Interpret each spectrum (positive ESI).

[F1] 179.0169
66.9169/4.5 74.9281/4.6 98.9922/5.9 101.0020/100.0(C2H6NaOS+ (loss of C2H6OS)) 101.0779/5.1 102.0094/4.3 102.9967/8.3 106.9242/4.6 107.9977/6.1 108.9980/7.5 116.0053/6.7 117.0056/12.2 117.8763/3.0 118.9493/5.5 118.9927/5.4 119.0133/8.4 119.9161/4.6 120.9961/6.6 125.0092/7.9(C3H9OS2+ (loss of CH3NaO)) 126.0098/10.6 127.0126/5.7 129.0009/5.3 132.9229/3.7 138.9987/5.7 156.9707/5.3 157.0110/3.9 159.0085/5.5 160.0107/4.3
Annotation: Ion formula C4H12NaO2S2+; adduct and structure open. This ion alone may not settle the call. Confidence 0.97. Retention time: 0.9 min.

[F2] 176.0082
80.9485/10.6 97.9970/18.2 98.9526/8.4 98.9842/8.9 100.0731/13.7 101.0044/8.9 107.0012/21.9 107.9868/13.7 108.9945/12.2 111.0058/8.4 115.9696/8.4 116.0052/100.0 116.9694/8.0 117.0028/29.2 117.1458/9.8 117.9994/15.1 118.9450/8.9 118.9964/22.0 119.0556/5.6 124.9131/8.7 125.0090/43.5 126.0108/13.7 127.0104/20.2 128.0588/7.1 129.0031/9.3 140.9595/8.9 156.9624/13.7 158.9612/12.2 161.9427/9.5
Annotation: Not annotated. Retention time: 1.9 min.

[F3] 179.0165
82.9352/5.2 84.9561/8.6 97.9919/3.3 101.0029/100.0(C2H6NaOS+ (loss of C2H6OS)) 103.0056/9.1 107.9751/6.4 107.9916/6.5 108.9864/9.4 109.9840/8.8 110.9975/5.5 117.0081/8.6 117.9994/8.2 118.8973/7.2 120.9349/5.0 125.0109/6.9 126.0109/6.9 127.0037/5.1 136.0165/5.7 143.9682/8.1 157.0098/6.8 157.9653/3.7 174.9900/5.7
Annotation: Ion formula C4H12NaO2S2+; adduct and structure open. This ion alone may not settle the call. Confidence 0.94. Retention time: 2.0 min.

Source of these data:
Instrument: maXis
Study design: A mixture of 137 standards at equimolar concentration was serially diluted 1:10 from 10 uM to 100 pM to build a calibration curve. Each sample was injected three times in positive mode, with blanks and solvent washes between runs.
Run details: material: 137 standards mixture; dose: 1uM; method: maXis, positive mode; run type: standard
Project: 137 Standards maXis No Background Positive
